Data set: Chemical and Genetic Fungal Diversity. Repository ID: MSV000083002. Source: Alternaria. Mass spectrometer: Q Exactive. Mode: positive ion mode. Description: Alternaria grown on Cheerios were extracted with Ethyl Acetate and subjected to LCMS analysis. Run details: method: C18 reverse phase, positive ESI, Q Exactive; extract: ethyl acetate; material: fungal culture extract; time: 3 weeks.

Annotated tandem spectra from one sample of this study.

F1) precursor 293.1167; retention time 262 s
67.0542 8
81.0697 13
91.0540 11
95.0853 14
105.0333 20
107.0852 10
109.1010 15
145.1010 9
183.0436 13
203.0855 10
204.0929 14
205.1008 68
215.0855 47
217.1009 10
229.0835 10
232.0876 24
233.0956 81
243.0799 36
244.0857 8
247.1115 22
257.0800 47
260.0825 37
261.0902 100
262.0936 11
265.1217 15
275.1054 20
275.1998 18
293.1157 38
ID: Ion formula C19H17O3+; adduct and structure open. Confidence 1.00.
Peak formulas, by exact mass: 293.1157 C19H17O3+ (precursor); 275.1054 C19H15O2+; 265.1217 C18H17O2+; 261.0902 C18H13O2+; 260.0825 C18H12O2+•; 247.1115 C18H15O+; 243.0799 C18H11O+; 233.0956 C17H13O+; 232.0876 C17H12O+•; 217.1009 C17H13+; 215.0855 C17H11+; 205.1008 C16H13+; 204.0929 C16H12+•; 203.0855 C16H11+; 183.0436 C12H7O2+; 145.1010 C11H13+; 107.0852 C8H11+; 105.0333 C7H5O+; 95.0853 C7H11+; 91.0540 C7H7+; 81.0697 C6H9+; 67.0542 C5H7+

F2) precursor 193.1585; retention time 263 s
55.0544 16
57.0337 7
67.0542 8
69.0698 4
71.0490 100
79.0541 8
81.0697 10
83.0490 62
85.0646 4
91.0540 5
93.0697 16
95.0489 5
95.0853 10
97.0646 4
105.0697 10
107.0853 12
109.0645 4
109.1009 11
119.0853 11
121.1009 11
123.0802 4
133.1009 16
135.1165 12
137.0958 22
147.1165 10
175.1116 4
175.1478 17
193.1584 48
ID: Ion formula C13H21O+; adduct and structure open. Confidence 1.00.
Peak formulas, by exact mass: 193.1584 C13H21O+ (precursor); 175.1478 C13H19+; 147.1165 C11H15+; 137.0958 C9H13O+; 135.1165 C10H15+; 133.1009 C10H13+; 119.0853 C9H11+; 109.1009 C8H13+; 109.0645 C7H9O+; 107.0853 C8H11+; 105.0697 C8H9+; 95.0853 C7H11+; 95.0489 C6H7O+; 93.0697 C7H9+; 91.0540 C7H7+; 83.0490 C5H7O+; 81.0697 C6H9+; 79.0541 C6H7+; 71.0490 C4H7O+; 67.0542 C5H7+; 57.0337 C3H5O+; 55.0544 C4H7+

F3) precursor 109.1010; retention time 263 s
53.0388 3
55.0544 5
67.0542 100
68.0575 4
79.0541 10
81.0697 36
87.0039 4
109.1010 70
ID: Ion formula C8H13+; adduct and structure open. Confidence 1.00.
Peak formulas, by exact mass: 109.1010 C8H13+ (precursor); 81.0697 C6H9+; 79.0541 C6H7+; 67.0542 C5H7+; 55.0544 C4H7+

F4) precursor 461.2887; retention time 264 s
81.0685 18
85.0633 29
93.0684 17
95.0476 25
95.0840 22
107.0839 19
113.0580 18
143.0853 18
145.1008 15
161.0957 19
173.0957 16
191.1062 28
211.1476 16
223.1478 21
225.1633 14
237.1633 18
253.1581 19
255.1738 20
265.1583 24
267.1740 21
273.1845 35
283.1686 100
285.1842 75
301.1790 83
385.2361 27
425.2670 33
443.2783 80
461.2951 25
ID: Ion formula C27H41O6+; adduct and structure open. Confidence 1.00.
Peak formulas, by exact mass: 443.2783 C27H39O5+; 425.2670 C27H37O4+; 385.2361 C24H33O4+; 301.1790 C19H25O3+; 285.1842 C19H25O2+; 283.1686 C19H23O2+; 273.1845 C18H25O2+; 267.1740 C19H23O+; 255.1738 C18H23O+; 253.1581 C18H21O+; 237.1633 C18H21+; 225.1633 C17H21+; 223.1478 C17H19+; 211.1476 C16H19+; 191.1062 C12H15O2+; 173.0957 C12H13O+; 161.0957 C11H13O+; 145.1008 C11H13+; 143.0853 C11H11+

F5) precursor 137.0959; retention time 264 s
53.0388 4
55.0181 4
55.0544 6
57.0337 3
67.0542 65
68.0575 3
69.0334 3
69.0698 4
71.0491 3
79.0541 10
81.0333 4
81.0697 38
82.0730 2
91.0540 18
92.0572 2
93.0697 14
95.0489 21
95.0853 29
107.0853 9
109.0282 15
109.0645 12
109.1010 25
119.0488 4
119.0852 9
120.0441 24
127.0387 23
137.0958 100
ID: Ion formula C9H13O+; adduct and structure open. Confidence 1.00.
Peak formulas, by exact mass: 137.0958 C9H13O+ (precursor); 119.0852 C9H11+; 109.1010 C8H13+; 109.0645 C7H9O+; 107.0853 C8H11+; 95.0853 C7H11+; 95.0489 C6H7O+; 93.0697 C7H9+; 91.0540 C7H7+; 81.0697 C6H9+; 81.0333 C5H5O+; 79.0541 C6H7+; 71.0491 C4H7O+; 69.0698 C5H9+; 69.0334 C4H5O+; 67.0542 C5H7+; 57.0337 C3H5O+; 55.0544 C4H7+; 55.0181 C3H3O+; 53.0388 C4H5+

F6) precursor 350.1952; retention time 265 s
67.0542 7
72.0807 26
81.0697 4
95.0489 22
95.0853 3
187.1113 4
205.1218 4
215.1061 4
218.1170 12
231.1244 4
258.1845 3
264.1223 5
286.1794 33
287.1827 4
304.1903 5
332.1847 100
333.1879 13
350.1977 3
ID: Ion C19H28NO5+, likely [M+H]+ of C19H27NO5; structure open. Confidence 0.94.
Peak formulas, by exact mass: 350.1977 C19H28NO5+ (precursor); 332.1847 C19H26NO4+; 304.1903 C18H26NO3+; 286.1794 C18H24NO2+; 264.1223 C14H18NO4+; 218.1170 C13H16NO2+; 215.1061 C14H15O2+; 205.1218 C13H17O2+; 95.0489 C6H7O+; 72.0807 C4H10N+; 67.0542 C5H7+

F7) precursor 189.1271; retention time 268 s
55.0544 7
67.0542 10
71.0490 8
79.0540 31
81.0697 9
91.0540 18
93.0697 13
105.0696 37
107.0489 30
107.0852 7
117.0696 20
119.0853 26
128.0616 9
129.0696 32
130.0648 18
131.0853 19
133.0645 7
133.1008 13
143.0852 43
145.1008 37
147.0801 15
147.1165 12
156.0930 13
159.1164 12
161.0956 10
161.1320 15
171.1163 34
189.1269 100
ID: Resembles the [M+H-2H2O]+ spectrum of Dihydrojasmonic Acid (CCCCCC1C(=O)CCC1CC(=O)O, m/z 177.1274); the precursor differs by +C. Ion formula C13H17O+. Treat the relationship as a lead only.
Peak formulas, by exact mass: 189.1269 C13H17O+ (precursor); 171.1163 C13H15+; 161.1320 C12H17+; 161.0956 C11H13O+; 159.1164 C12H15+; 156.0930 C12H12+•; 147.1165 C11H15+; 147.0801 C10H11O+; 145.1008 C11H13+; 143.0852 C11H11+; 133.1008 C10H13+; 133.0645 C9H9O+; 131.0853 C10H11+; 129.0696 C10H9+; 119.0853 C9H11+; 117.0696 C9H9+; 107.0852 C8H11+; 107.0489 C7H7O+; 105.0696 C8H9+; 93.0697 C7H9+; 91.0540 C7H7+; 81.0697 C6H9+; 79.0540 C6H7+; 71.0490 C4H7O+; 67.0542 C5H7+; 55.0544 C4H7+

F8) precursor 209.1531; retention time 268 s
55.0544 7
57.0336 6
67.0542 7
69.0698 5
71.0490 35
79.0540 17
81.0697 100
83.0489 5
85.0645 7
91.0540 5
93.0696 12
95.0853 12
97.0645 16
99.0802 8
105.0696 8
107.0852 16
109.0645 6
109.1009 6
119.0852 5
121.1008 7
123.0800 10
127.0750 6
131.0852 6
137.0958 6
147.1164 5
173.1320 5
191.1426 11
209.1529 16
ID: Ion formula C13H21O2+; adduct and structure open. Confidence 1.00.
Peak formulas, by exact mass: 209.1529 C13H21O2+ (precursor); 191.1426 C13H19O+; 173.1320 C13H17+; 147.1164 C11H15+; 137.0958 C9H13O+; 131.0852 C10H11+; 127.0750 C7H11O2+; 123.0800 C8H11O+; 119.0852 C9H11+; 109.1009 C8H13+; 109.0645 C7H9O+; 107.0852 C8H11+; 105.0696 C8H9+; 99.0802 C6H11O+; 97.0645 C6H9O+; 95.0853 C7H11+; 93.0696 C7H9+; 91.0540 C7H7+; 85.0645 C5H9O+; 83.0489 C5H7O+; 81.0697 C6H9+; 79.0540 C6H7+; 71.0490 C4H7O+; 69.0698 C5H9+; 67.0542 C5H7+; 57.0336 C3H5O+; 55.0544 C4H7+

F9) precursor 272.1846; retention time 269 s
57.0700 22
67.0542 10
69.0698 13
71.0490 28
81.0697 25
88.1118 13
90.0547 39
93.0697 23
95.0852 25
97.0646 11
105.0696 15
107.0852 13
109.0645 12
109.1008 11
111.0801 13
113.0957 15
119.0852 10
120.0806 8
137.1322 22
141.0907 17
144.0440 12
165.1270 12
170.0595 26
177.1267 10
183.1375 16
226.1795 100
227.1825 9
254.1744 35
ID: Ion C14H26NO4+, likely [M+H]+ of C14H25NO4; structure open. Confidence 0.88.
Peak formulas, by exact mass: 254.1744 C14H24NO3+; 226.1795 C13H24NO2+; 183.1375 C11H19O2+; 177.1267 C12H17O+; 165.1270 C11H17O+; 141.0907 C8H13O2+; 137.1322 C10H17+; 120.0806 C8H10N+; 119.0852 C9H11+; 113.0957 C7H13O+; 111.0801 C7H11O+; 109.1008 C8H13+; 109.0645 C7H9O+; 107.0852 C8H11+; 105.0696 C8H9+; 97.0646 C6H9O+; 95.0852 C7H11+; 93.0697 C7H9+; 90.0547 C3H8NO2+; 88.1118 C5H14N+; 81.0697 C6H9+; 71.0490 C4H7O+; 69.0698 C5H9+; 67.0542 C5H7+; 57.0700 C4H9+

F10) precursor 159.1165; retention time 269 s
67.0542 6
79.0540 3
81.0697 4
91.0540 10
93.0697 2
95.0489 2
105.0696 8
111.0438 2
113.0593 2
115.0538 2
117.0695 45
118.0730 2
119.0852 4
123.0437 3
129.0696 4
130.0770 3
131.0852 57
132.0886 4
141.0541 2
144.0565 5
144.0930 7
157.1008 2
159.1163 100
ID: Ion formula C12H15+; adduct and structure open. Confidence 1.00.
Peak formulas, by exact mass: 159.1163 C12H15+ (precursor); 144.0930 C11H12+•; 131.0852 C10H11+; 129.0696 C10H9+; 119.0852 C9H11+; 117.0695 C9H9+; 105.0696 C8H9+; 93.0697 C7H9+; 91.0540 C7H7+; 81.0697 C6H9+; 79.0540 C6H7+; 67.0542 C5H7+

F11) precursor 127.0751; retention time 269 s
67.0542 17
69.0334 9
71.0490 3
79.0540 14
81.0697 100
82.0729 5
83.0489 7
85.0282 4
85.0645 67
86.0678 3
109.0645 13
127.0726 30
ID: Ion formula C7H11O2+; adduct and structure open. Confidence 1.00.
Peak formulas, by exact mass: 109.0645 C7H9O+; 85.0645 C5H9O+; 85.0282 C4H5O2+; 83.0489 C5H7O+; 81.0697 C6H9+; 79.0540 C6H7+; 69.0334 C4H5O+; 67.0542 C5H7+

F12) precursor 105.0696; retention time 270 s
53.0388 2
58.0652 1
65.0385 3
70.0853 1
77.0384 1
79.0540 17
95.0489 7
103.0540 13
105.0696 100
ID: Ion formula C8H9+; adduct and structure open. Possibly formed in the source. Confidence 1.00.
Peak formulas, by exact mass: 105.0696 C8H9+ (precursor); 79.0540 C6H7+; 77.0384 C6H5+; 65.0385 C5H5+; 53.0388 C4H5+

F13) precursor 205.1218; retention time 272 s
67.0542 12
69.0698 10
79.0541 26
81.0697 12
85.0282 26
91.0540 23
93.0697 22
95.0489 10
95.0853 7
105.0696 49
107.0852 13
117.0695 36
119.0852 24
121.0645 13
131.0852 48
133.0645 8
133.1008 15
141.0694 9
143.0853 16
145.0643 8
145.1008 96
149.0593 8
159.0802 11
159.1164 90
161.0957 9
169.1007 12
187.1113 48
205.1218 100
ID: Ion formula C13H17O2+; adduct and structure open. Confidence 1.00.
Peak formulas, by exact mass: 205.1218 C13H17O2+ (precursor); 187.1113 C13H15O+; 169.1007 C13H13+; 161.0957 C11H13O+; 159.1164 C12H15+; 159.0802 C11H11O+; 149.0593 C9H9O2+; 145.1008 C11H13+; 145.0643 C10H9O+; 143.0853 C11H11+; 141.0694 C11H9+; 133.1008 C10H13+; 133.0645 C9H9O+; 131.0852 C10H11+; 121.0645 C8H9O+; 119.0852 C9H11+; 117.0695 C9H9+; 107.0852 C8H11+; 105.0696 C8H9+; 95.0853 C7H11+; 95.0489 C6H7O+; 93.0697 C7H9+; 91.0540 C7H7+; 85.0282 C4H5O2+; 81.0697 C6H9+; 79.0541 C6H7+; 69.0698 C5H9+; 67.0542 C5H7+

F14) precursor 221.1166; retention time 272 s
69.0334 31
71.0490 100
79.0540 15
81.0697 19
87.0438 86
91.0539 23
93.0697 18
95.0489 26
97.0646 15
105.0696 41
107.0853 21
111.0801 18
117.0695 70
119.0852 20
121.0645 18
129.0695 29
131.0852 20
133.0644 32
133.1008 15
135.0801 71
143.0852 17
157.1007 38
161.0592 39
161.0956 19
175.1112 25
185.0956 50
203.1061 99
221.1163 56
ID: Ion formula C13H17O3+; adduct and structure open. Confidence 1.00.
Peak formulas, by exact mass: 221.1163 C13H17O3+ (precursor); 203.1061 C13H15O2+; 185.0956 C13H13O+; 175.1112 C12H15O+; 161.0956 C11H13O+; 161.0592 C10H9O2+; 157.1007 C12H13+; 143.0852 C11H11+; 135.0801 C9H11O+; 133.1008 C10H13+; 133.0644 C9H9O+; 131.0852 C10H11+; 129.0695 C10H9+; 121.0645 C8H9O+; 119.0852 C9H11+; 117.0695 C9H9+; 111.0801 C7H11O+; 107.0853 C8H11+; 105.0696 C8H9+; 97.0646 C6H9O+; 95.0489 C6H7O+; 93.0697 C7H9+; 91.0539 C7H7+; 87.0438 C4H7O2+; 81.0697 C6H9+; 79.0540 C6H7+; 71.0490 C4H7O+; 69.0334 C4H5O+

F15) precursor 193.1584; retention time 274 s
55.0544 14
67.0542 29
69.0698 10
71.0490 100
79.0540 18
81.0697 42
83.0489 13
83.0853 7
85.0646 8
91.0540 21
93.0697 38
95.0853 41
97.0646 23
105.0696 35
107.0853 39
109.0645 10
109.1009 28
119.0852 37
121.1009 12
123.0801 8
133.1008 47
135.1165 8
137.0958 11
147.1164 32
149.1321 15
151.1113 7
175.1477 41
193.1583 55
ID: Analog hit: b-Caryophyllene oxide | C=C1CCC2OC2(C)CCC2C1CC2(C)C | [M+H]+ | delta -28.0313 | -C2H4. Formula C13H20O, [M+H]+. Treat the relationship as a lead only.
Peak formulas, by exact mass: 193.1583 C13H21O+ (precursor); 175.1477 C13H19+; 151.1113 C10H15O+; 149.1321 C11H17+; 147.1164 C11H15+; 137.0958 C9H13O+; 135.1165 C10H15+; 133.1008 C10H13+; 123.0801 C8H11O+; 119.0852 C9H11+; 109.1009 C8H13+; 109.0645 C7H9O+; 107.0853 C8H11+; 105.0696 C8H9+; 97.0646 C6H9O+; 95.0853 C7H11+; 93.0697 C7H9+; 91.0540 C7H7+; 85.0646 C5H9O+; 83.0853 C6H11+; 83.0489 C5H7O+; 81.0697 C6H9+; 79.0540 C6H7+; 71.0490 C4H7O+; 69.0698 C5H9+; 67.0542 C5H7+; 55.0544 C4H7+

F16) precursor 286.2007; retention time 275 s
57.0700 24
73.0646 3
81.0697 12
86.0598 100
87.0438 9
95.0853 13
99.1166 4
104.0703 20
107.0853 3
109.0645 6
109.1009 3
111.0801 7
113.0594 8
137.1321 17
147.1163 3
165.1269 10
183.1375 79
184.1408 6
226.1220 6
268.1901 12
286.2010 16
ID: Ion formula C15H28NO4+; adduct and structure open. Class: Carboxylic acids and derivatives. Confidence 1.00.
Peak formulas, by exact mass: 286.2010 C15H28NO4+ (precursor); 268.1901 C15H26NO3+; 183.1375 C11H19O2+; 165.1269 C11H17O+; 137.1321 C10H17+; 113.0594 C6H9O2+; 111.0801 C7H11O+; 109.0645 C7H9O+; 104.0703 C4H10NO2+; 95.0853 C7H11+; 87.0438 C4H7O2+; 86.0598 C4H8NO+; 81.0697 C6H9+; 57.0700 C4H9+

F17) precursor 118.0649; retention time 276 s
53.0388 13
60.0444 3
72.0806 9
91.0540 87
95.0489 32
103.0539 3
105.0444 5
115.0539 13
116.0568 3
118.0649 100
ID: Ion formula C8H8N+; adduct and structure open. Confidence 1.00.
Peak formulas, by exact mass: 118.0649 C8H8N+ (precursor); 91.0540 C7H7+; 53.0388 C4H5+

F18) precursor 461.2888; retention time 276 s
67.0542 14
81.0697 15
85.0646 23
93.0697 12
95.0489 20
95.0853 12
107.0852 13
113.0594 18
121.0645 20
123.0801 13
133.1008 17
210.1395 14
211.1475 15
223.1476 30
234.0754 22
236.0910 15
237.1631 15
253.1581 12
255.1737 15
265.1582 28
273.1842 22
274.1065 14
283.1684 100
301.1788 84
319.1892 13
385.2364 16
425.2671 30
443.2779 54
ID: Ion formula C27H41O6+; adduct and structure open. Confidence 1.00.
Peak formulas, by exact mass: 443.2779 C27H39O5+; 425.2671 C27H37O4+; 385.2364 C24H33O4+; 319.1892 C19H27O4+; 301.1788 C19H25O3+; 283.1684 C19H23O2+; 273.1842 C18H25O2+; 255.1737 C18H23O+; 253.1581 C18H21O+; 237.1631 C18H21+; 223.1476 C17H19+; 211.1475 C16H19+; 210.1395 C16H18+•; 133.1008 C10H13+; 123.0801 C8H11O+; 121.0645 C8H9O+; 113.0594 C6H9O2+; 107.0852 C8H11+; 95.0853 C7H11+; 95.0489 C6H7O+; 93.0697 C7H9+; 85.0646 C5H9O+; 81.0697 C6H9+; 67.0542 C5H7+

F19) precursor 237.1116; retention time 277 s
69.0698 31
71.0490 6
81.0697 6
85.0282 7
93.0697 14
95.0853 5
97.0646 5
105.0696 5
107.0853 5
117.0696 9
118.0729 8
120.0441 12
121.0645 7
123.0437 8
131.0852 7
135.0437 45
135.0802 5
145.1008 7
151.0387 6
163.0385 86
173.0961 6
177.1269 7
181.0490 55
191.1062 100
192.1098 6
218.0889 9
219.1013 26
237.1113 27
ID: Ion C13H17O4+, likely [M+H]+ of C13H16O4; structure open. Confidence 0.96.
Peak formulas, by exact mass: 237.1113 C13H17O4+ (precursor); 219.1013 C13H15O3+; 191.1062 C12H15O2+; 181.0490 C9H9O4+; 173.0961 C12H13O+; 163.0385 C9H7O3+; 151.0387 C8H7O3+; 145.1008 C11H13+; 135.0802 C9H11O+; 135.0437 C8H7O2+; 131.0852 C10H11+; 123.0437 C7H7O2+; 121.0645 C8H9O+; 117.0696 C9H9+; 107.0853 C8H11+; 105.0696 C8H9+; 97.0646 C6H9O+; 95.0853 C7H11+; 93.0697 C7H9+; 85.0282 C4H5O2+; 81.0697 C6H9+; 71.0490 C4H7O+; 69.0698 C5H9+
Possible structures for C13H16O4 [M+H]+ (probability): 3-Dimethylallyl-4-hydroxymandelic acid, CC(C)=CCc1cc(C(O)C(=O)O)ccc1O 0.22; CC(C)=CCc1cc(CC(=O)O)c(O)cc1O (in silico) 0.04; not listed 0.74

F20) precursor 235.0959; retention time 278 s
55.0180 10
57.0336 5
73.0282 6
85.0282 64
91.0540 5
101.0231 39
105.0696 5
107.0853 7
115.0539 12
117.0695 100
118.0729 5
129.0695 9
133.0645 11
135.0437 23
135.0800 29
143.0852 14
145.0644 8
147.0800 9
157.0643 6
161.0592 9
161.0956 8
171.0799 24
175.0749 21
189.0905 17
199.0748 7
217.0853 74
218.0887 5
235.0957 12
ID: Ion formula C13H15O4+; adduct and structure open. Confidence 1.00.
Peak formulas, by exact mass: 235.0957 C13H15O4+ (precursor); 217.0853 C13H13O3+; 199.0748 C13H11O2+; 189.0905 C12H13O2+; 175.0749 C11H11O2+; 171.0799 C12H11O+; 161.0956 C11H13O+; 161.0592 C10H9O2+; 157.0643 C11H9O+; 147.0800 C10H11O+; 145.0644 C10H9O+; 143.0852 C11H11+; 135.0800 C9H11O+; 135.0437 C8H7O2+; 133.0645 C9H9O+; 129.0695 C10H9+; 117.0695 C9H9+; 115.0539 C9H7+; 107.0853 C8H11+; 105.0696 C8H9+; 101.0231 C4H5O3+; 91.0540 C7H7+; 85.0282 C4H5O2+; 73.0282 C3H5O2+; 57.0336 C3H5O+; 55.0180 C3H3O+
